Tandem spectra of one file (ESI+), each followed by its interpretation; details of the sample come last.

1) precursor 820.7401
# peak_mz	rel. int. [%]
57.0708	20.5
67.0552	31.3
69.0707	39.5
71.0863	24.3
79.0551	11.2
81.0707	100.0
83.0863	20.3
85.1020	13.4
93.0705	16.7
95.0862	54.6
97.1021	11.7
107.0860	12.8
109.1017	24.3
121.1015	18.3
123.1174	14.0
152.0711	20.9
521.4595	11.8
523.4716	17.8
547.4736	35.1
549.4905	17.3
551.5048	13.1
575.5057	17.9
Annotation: Ion formula C51H98NO6+; adduct and structure open. Class: Glycerolipids. Estimated probability 1.00. Elutes at 12.9 min.
Peaks:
575.5057: C37H67O4+
551.5048: C35H67O4+
549.4905: C35H65O4+
547.4736: C35H63O4+
521.4595: C33H61O4+
152.0711: C8H10NO2+
123.1174: C9H15+
121.1015: C9H13+
109.1017: C8H13+
107.0860: C8H11+
97.1021: C7H13+
95.0862: C7H11+
93.0705: C7H9+
85.1020: C6H13+
83.0863: C6H11+
81.0707: C6H9+
79.0551: C6H7+
71.0863: C5H11+
69.0707: C5H9+
67.0552: C5H7+
57.0708: C4H9+

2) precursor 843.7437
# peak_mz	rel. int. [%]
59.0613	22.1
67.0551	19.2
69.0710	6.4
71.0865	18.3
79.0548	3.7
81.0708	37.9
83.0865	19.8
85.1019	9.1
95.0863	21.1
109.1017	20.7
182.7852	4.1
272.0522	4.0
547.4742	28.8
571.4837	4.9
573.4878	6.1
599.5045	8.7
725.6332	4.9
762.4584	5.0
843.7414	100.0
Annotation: Best ion formula, uncertain: C52H100NaO6+. Elutes at 13.4 min.
Peaks:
843.7414: precursor
599.5045: C37H68NaO4+
573.4878: C35H66NaO4+
109.1017: C8H13+
95.0863: C7H11+
85.1019: C6H13+
83.0865: C6H11+
81.0708: C6H9+
79.0548: C6H7+
71.0865: C5H11+
69.0710: C5H9+
67.0551: C5H7+

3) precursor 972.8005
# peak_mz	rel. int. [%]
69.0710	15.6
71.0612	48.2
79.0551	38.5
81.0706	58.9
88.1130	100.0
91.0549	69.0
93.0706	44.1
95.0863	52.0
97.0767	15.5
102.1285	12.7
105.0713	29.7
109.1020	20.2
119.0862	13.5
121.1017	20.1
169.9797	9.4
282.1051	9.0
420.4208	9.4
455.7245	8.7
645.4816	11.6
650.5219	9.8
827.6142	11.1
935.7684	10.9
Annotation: Ion formula C61H107NNaO6+; adduct and structure open. This ion alone may not settle the call. Estimated probability 0.94. Elutes at 12.3 min.
Peaks:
121.1017: C9H13+
119.0862: C9H11+
109.1020: C8H13+
105.0713: C8H9+
102.1285: C6H16N+
95.0863: C7H11+
93.0706: C7H9+
91.0549: C7H7+
88.1130: C5H14N+
81.0706: C6H9+
79.0551: C6H7+
69.0710: C5H9+

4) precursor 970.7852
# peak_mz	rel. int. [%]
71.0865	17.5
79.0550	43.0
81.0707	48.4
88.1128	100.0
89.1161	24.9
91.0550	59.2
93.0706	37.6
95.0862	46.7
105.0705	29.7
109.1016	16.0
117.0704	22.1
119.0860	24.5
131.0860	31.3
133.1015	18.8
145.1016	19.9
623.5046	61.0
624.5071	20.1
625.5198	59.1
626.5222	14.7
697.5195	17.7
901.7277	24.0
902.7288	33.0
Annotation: Ion formula C63H104NO6+; adduct and structure open. Class: Glycerolipids. Estimated probability 1.00. Elutes at 12.6 min.
Peaks:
902.7288: C58H96NO6+ loss of C5H8
901.7277: C59H97O6+ loss of C4H7N
697.5195: C47H69O4+
625.5198: C41H69O4+
623.5046: C41H67O4+
145.1016: C11H13+
133.1015: C10H13+
131.0860: C10H11+
119.0860: C9H11+
117.0704: C9H9+
109.1016: C8H13+
105.0705: C8H9+
95.0862: C7H11+
93.0706: C7H9+
91.0550: C7H7+
81.0707: C6H9+
79.0550: C6H7+
71.0865: C5H11+

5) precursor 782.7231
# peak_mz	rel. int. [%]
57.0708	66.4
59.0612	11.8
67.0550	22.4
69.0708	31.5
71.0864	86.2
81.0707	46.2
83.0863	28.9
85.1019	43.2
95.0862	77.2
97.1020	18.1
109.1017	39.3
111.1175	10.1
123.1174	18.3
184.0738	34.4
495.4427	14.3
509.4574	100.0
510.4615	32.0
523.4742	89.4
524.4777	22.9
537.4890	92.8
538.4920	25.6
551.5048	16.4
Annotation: triacylglycerol; TG 45:0; C48H92O6; [M+NH4]+. Elutes at 12.8 min.
Peaks:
551.5048: C35H67O4+
537.4890: C34H65O4+
523.4742: C33H63O4+
509.4574: C32H61O4+
495.4427: C31H59O4+
123.1174: C9H15+
111.1175: C8H15+
109.1017: C8H13+
97.1020: C7H13+
95.0862: C7H11+
85.1019: C6H13+
83.0863: C6H11+
81.0707: C6H9+
71.0864: C5H11+
69.0708: C5H9+
67.0550: C5H7+
57.0708: C4H9+

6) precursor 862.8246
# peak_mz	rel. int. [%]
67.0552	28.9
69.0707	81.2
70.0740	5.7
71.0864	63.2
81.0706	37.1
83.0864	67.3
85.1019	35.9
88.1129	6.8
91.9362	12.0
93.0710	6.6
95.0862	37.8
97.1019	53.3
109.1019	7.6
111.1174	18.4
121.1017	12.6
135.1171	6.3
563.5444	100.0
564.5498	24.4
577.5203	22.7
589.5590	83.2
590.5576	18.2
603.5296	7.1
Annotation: Ion formula C55H108NO5+; adduct and structure open. Class: Glycerolipids. Estimated probability 1.00. Elutes at 13.6 min.
Peaks:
589.5590: C39H73O3+
577.5203: C37H69O4+
563.5444: C37H71O3+
135.1171: C10H15+
121.1017: C9H13+
111.1174: C8H15+
109.1019: C8H13+
97.1019: C7H13+
95.0862: C7H11+
93.0710: C7H9+
85.1019: C6H13+
83.0864: C6H11+
81.0706: C6H9+
71.0864: C5H11+
69.0707: C5H9+
67.0552: C5H7+

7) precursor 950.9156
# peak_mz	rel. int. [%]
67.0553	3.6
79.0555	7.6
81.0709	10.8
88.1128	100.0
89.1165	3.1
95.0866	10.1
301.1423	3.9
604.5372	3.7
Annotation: Ion formula C60H120NO6+; adduct and structure open. Estimated probability 0.91. Elutes at 13.8 min.
Peaks:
95.0866: C7H11+
81.0709: C6H9+
79.0555: C6H7+

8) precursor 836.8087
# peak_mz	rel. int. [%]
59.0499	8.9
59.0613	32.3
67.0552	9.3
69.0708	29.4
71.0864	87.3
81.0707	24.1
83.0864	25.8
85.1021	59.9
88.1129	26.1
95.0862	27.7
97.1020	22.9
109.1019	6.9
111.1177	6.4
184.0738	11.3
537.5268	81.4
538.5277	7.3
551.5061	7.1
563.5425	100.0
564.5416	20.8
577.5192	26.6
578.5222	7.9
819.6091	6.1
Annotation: Ion formula C53H106NO5+; adduct and structure open. Class: Glycerolipids. Estimated probability 1.00. Elutes at 13.7 min.
Peaks:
563.5425: C37H71O3+
551.5061: C35H67O4+
537.5268: C35H69O3+
184.0738: C9H12O4+•
111.1177: C8H15+
109.1019: C8H13+
97.1020: C7H13+
95.0862: C7H11+
85.1021: C6H13+
83.0864: C6H11+
81.0707: C6H9+
71.0864: C5H11+
69.0708: C5H9+
67.0552: C5H7+
59.0499: C3H7O+

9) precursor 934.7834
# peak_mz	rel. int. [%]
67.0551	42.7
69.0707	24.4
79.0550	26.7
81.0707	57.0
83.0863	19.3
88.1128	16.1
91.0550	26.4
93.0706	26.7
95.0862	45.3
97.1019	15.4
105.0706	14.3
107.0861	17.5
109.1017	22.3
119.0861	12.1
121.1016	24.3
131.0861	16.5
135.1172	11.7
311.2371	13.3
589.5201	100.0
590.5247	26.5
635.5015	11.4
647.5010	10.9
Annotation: Ion formula C60H104NO6+; adduct and structure open. Class: Glycerolipids. Estimated probability 0.98. Elutes at 12.7 min.
Peaks:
589.5201: C38H69O4+
311.2371: C22H31O+
135.1172: C10H15+
131.0861: C10H11+
121.1016: C9H13+
119.0861: C9H11+
109.1017: C8H13+
107.0861: C8H11+
105.0706: C8H9+
97.1019: C7H13+
95.0862: C7H11+
93.0706: C7H9+
91.0550: C7H7+
83.0863: C6H11+
81.0707: C6H9+
79.0550: C6H7+
69.0707: C5H9+
67.0551: C5H7+

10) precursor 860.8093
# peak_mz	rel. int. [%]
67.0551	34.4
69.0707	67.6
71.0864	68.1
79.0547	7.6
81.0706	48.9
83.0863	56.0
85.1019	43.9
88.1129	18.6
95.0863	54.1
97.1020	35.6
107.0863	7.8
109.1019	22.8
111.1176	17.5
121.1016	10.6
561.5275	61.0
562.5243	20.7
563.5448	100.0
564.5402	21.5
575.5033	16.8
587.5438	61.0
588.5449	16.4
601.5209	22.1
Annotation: Ion formula C55H106NO5+; adduct and structure open. Class: Glycerolipids. Estimated probability 0.99. Elutes at 13.4 min.
Peaks:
587.5438: C39H71O3+
575.5033: C37H67O4+
564.5402: C36H70NO3+
563.5448: C37H71O3+
562.5243: C36H68NO3+
561.5275: C37H69O3+
121.1016: C9H13+
111.1176: C8H15+
109.1019: C8H13+
107.0863: C8H11+
97.1020: C7H13+
95.0863: C7H11+
85.1019: C6H13+
83.0863: C6H11+
81.0706: C6H9+
79.0547: C6H7+
71.0864: C5H11+
69.0707: C5H9+
67.0551: C5H7+

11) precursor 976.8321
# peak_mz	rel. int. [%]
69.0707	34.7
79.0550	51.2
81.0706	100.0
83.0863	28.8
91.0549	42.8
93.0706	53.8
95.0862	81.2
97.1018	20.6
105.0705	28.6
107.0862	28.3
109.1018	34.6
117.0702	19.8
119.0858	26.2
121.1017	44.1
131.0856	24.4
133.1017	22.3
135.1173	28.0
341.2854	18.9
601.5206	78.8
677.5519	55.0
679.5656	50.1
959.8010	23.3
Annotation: Ion formula C63H110NO6+; adduct and structure open. Class: Glycerolipids. Estimated probability 0.99. Elutes at 12.9 min.
Peaks:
679.5656: C45H75O4+
677.5519: C45H73O4+
601.5206: C39H69O4+
341.2854: C24H37O+
135.1173: C10H15+
133.1017: C10H13+
131.0856: C10H11+
121.1017: C9H13+
119.0858: C9H11+
117.0702: C9H9+
109.1018: C8H13+
107.0862: C8H11+
105.0705: C8H9+
97.1018: C7H13+
95.0862: C7H11+
93.0706: C7H9+
91.0549: C7H7+
83.0863: C6H11+
81.0706: C6H9+
79.0550: C6H7+
69.0707: C5H9+

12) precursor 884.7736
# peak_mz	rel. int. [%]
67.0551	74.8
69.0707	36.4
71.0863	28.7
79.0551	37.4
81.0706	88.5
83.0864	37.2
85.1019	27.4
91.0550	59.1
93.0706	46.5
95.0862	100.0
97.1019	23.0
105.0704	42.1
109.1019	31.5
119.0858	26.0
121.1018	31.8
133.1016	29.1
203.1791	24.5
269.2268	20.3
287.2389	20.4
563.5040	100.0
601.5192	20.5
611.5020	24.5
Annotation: triacylglycerol; TG 53:5; C56H98O6; [M+NH4]+. Sum composition; the individual chains are not resolved. Elutes at 12.8 min.
Peaks:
601.5192: C39H69O4+
563.5040: C36H67O4+
287.2389: C20H31O+
269.2268: C20H29+
133.1016: C10H13+
121.1018: C9H13+
119.0858: C9H11+
109.1019: C8H13+
105.0704: C8H9+
97.1019: C7H13+
95.0862: C7H11+
93.0706: C7H9+
91.0550: C7H7+
85.1019: C6H13+
83.0864: C6H11+
81.0706: C6H9+
79.0551: C6H7+
71.0863: C5H11+
69.0707: C5H9+
67.0551: C5H7+

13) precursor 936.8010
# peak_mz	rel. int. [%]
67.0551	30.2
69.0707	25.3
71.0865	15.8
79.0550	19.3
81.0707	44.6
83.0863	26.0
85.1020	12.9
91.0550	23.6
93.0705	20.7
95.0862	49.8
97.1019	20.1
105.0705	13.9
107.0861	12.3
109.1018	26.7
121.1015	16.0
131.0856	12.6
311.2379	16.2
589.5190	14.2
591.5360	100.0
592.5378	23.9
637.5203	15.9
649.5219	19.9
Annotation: triacylglycerol; TG 57:7; C60H102O6; [M+NH4]+. Elutes at 12.9 min.
Peaks:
649.5219: C43H69O4+
637.5203: C42H69O4+
591.5360: C38H71O4+
589.5190: C38H69O4+
311.2379: C22H31O+
131.0856: C10H11+
121.1015: C9H13+
109.1018: C8H13+
107.0861: C8H11+
105.0705: C8H9+
97.1019: C7H13+
95.0862: C7H11+
93.0705: C7H9+
91.0550: C7H7+
85.1020: C6H13+
83.0863: C6H11+
81.0707: C6H9+
79.0550: C6H7+
71.0865: C5H11+
69.0707: C5H9+
67.0551: C5H7+

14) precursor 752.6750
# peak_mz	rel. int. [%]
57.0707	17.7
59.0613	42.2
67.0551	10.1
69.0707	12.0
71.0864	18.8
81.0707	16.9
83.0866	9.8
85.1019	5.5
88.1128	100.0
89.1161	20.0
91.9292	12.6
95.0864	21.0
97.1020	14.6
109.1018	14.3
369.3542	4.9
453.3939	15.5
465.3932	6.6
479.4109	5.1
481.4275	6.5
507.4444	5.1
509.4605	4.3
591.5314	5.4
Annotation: Ion formula C46H90NO6+; adduct and structure open. Class: Glycerolipids. Estimated probability 0.95. Elutes at 12.3 min.
Peaks:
509.4605: C32H61O4+
507.4444: C32H59O4+
481.4275: C30H57O4+
479.4109: C30H55O4+
453.3939: C28H53O4+
369.3542: C27H45+
109.1018: C8H13+
97.1020: C7H13+
95.0864: C7H11+
85.1019: C6H13+
83.0866: C6H11+
81.0707: C6H9+
71.0864: C5H11+
69.0707: C5H9+
67.0551: C5H7+
57.0707: C4H9+

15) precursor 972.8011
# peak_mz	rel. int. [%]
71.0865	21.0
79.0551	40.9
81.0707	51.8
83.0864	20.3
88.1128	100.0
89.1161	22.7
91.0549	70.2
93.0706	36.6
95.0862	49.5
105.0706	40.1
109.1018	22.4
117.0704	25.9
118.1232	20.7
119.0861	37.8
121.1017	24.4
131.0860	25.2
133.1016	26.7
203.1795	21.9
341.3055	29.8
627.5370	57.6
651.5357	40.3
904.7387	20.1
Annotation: Ion formula C63H106NO6+; adduct and structure open. Class: Glycerolipids. Estimated probability 0.99. Elutes at 12.7 min.
Peaks:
904.7387: C58H98NO6+ loss of C5H8
651.5357: C43H71O4+
627.5370: C41H71O4+
341.3055: C21H41O3+
203.1795: C15H23+
133.1016: C10H13+
131.0860: C10H11+
121.1017: C9H13+
119.0861: C9H11+
117.0704: C9H9+
109.1018: C8H13+
105.0706: C8H9+
95.0862: C7H11+
93.0706: C7H9+
91.0549: C7H7+
83.0864: C6H11+
81.0707: C6H9+
79.0551: C6H7+
71.0865: C5H11+

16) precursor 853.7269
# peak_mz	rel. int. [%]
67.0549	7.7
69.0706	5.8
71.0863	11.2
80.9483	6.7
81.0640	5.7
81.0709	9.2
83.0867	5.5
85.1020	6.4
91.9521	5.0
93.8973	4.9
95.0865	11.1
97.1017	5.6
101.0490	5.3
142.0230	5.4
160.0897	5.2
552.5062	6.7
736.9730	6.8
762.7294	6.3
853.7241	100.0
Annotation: Best ion formula, uncertain: C53H98NaO6+. Elutes at 15.2 min.
Peaks:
853.7241: precursor
160.0897: C11H12O+•
97.1017: C7H13+
95.0865: C7H11+
85.1020: C6H13+
83.0867: C6H11+
81.0709: C6H9+
71.0863: C5H11+
69.0706: C5H9+
67.0549: C5H7+

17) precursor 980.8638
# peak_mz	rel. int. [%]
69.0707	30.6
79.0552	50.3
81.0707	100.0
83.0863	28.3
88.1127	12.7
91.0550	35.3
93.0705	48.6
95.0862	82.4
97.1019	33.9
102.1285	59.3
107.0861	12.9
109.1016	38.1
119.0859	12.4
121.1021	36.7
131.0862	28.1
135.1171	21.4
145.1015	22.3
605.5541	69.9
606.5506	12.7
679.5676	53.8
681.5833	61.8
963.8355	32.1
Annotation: Ion formula C63H114NO6+; adduct and structure open. Class: Glycerolipids. Estimated probability 0.93. Elutes at 13.4 min.
Peaks:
681.5833: C45H77O4+
679.5676: C45H75O4+
606.5506: C38H72NO4+
605.5541: C39H73O4+
145.1015: C11H13+
135.1171: C10H15+
131.0862: C10H11+
121.1021: C9H13+
119.0859: C9H11+
109.1016: C8H13+
107.0861: C8H11+
97.1019: C7H13+
95.0862: C7H11+
93.0705: C7H9+
91.0550: C7H7+
83.0863: C6H11+
81.0707: C6H9+
79.0552: C6H7+
69.0707: C5H9+

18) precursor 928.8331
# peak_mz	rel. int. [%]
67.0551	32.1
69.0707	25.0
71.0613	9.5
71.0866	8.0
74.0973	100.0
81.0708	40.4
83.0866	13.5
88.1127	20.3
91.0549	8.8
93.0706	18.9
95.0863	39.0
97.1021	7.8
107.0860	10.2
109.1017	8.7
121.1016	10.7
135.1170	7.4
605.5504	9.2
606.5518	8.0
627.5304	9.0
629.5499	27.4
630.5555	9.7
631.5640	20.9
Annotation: Ion formula C57H111NNaO6+; adduct and structure open. This ion alone may not settle the call. Estimated probability 0.91. Elutes at 13.7 min.
Peaks:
631.5640: C39H76NaO4+
629.5499: C39H74NaO4+
606.5518: C38H72NO4+
135.1170: C10H15+
121.1016: C9H13+
109.1017: C8H13+
107.0860: C8H11+
97.1021: C7H13+
95.0863: C7H11+
93.0706: C7H9+
91.0549: C7H7+
88.1127: C5H14N+
83.0866: C6H11+
81.0708: C6H9+
74.0973: C4H12N+
71.0866: C5H11+
69.0707: C5H9+
67.0551: C5H7+

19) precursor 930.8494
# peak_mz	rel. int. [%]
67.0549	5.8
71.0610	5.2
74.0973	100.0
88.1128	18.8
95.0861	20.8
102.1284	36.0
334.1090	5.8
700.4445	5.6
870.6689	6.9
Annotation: Ion formula C59H112NO6+; adduct and structure open. Class: Glycerolipids. Estimated probability 0.97. Elutes at 14.6 min.
Peaks:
95.0861: C7H11+
67.0549: C5H7+

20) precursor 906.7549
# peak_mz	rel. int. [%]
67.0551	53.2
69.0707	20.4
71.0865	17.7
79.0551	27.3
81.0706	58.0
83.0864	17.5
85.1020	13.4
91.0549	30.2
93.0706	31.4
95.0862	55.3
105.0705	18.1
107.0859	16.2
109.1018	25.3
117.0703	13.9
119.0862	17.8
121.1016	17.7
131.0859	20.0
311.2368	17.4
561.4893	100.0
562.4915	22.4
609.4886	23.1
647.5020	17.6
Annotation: Ion formula C58H100NO6+; adduct and structure open. Class: Glycerolipids. Estimated probability 0.99. Elutes at 12.4 min.
Peaks:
609.4886: C40H65O4+
561.4893: C36H65O4+
311.2368: C22H31O+
131.0859: C10H11+
121.1016: C9H13+
119.0862: C9H11+
117.0703: C9H9+
109.1018: C8H13+
107.0859: C8H11+
105.0705: C8H9+
95.0862: C7H11+
93.0706: C7H9+
91.0549: C7H7+
85.1020: C6H13+
83.0864: C6H11+
81.0706: C6H9+
79.0551: C6H7+
71.0865: C5H11+
69.0707: C5H9+
67.0551: C5H7+

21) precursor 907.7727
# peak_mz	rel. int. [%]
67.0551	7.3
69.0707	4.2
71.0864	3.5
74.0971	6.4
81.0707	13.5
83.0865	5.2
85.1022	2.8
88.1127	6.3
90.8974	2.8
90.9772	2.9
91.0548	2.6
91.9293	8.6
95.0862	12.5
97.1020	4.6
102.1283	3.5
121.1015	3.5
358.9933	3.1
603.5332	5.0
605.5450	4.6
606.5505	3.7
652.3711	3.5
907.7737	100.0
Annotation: Best ion formula, uncertain: C57H104NaO6+. Elutes at 14.5 min.
Peaks:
907.7737: precursor
603.5332: C37H72NaO4+
121.1015: C9H13+
97.1020: C7H13+
95.0862: C7H11+
91.0548: C7H7+
85.1022: C6H13+
83.0865: C6H11+
81.0707: C6H9+
71.0864: C5H11+
69.0707: C5H9+
67.0551: C5H7+

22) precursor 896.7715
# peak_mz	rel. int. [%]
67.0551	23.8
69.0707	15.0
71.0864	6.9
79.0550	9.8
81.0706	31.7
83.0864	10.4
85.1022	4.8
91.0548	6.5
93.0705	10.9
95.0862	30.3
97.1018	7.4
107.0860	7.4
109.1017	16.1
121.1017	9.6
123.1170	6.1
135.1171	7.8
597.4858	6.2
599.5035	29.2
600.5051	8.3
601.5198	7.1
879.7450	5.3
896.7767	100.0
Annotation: Ion formula C57H102NO6+; adduct and structure open. Estimated probability 0.99. Elutes at 13.3 min.
Peaks:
896.7767: precursor
879.7450: C57H99O6+ loss of NH3
601.5198: C39H69O4+
599.5035: C39H67O4+
135.1171: C10H15+
123.1170: C9H15+
121.1017: C9H13+
109.1017: C8H13+
107.0860: C8H11+
97.1018: C7H13+
95.0862: C7H11+
93.0705: C7H9+
91.0548: C7H7+
85.1022: C6H13+
83.0864: C6H11+
81.0706: C6H9+
79.0550: C6H7+
71.0864: C5H11+
69.0707: C5H9+
67.0551: C5H7+

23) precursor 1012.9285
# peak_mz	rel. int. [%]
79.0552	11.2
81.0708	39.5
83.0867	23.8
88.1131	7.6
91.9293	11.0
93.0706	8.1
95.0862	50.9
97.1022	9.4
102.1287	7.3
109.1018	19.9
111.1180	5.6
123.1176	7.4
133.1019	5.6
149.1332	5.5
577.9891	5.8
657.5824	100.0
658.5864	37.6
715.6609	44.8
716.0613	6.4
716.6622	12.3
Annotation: Lipid: TG 62:4 (C65H118O6, [M+NH4]+). Elutes at 14.0 min.
Peaks:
715.6609: C47H87O4+
657.5824: C43H77O4+
149.1332: C11H17+
133.1019: C10H13+
123.1176: C9H15+
111.1180: C8H15+
109.1018: C8H13+
102.1287: C6H16N+
97.1022: C7H13+
95.0862: C7H11+
93.0706: C7H9+
88.1131: C5H14N+
83.0867: C6H11+
81.0708: C6H9+
79.0552: C6H7+

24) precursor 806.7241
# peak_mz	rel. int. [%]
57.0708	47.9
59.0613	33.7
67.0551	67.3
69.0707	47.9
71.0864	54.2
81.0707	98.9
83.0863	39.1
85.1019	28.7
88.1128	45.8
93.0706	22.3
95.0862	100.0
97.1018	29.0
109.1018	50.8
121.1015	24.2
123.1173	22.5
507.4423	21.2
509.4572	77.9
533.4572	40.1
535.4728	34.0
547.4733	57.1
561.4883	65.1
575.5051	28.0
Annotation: Ion formula C50H96NO6+; adduct and structure open. Class: Glycerolipids. Estimated probability 0.99. Elutes at 12.6 min.
Peaks:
575.5051: C37H67O4+
561.4883: C36H65O4+
547.4733: C35H63O4+
535.4728: C34H63O4+
533.4572: C34H61O4+
509.4572: C32H61O4+
507.4423: C32H59O4+
123.1173: C9H15+
121.1015: C9H13+
109.1018: C8H13+
97.1018: C7H13+
95.0862: C7H11+
93.0706: C7H9+
85.1019: C6H13+
83.0863: C6H11+
81.0707: C6H9+
71.0864: C5H11+
69.0707: C5H9+
67.0551: C5H7+
57.0708: C4H9+

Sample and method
Source: Homo sapiens
Material: plasma
Extract: chloroform/methanol (2:1)
Study: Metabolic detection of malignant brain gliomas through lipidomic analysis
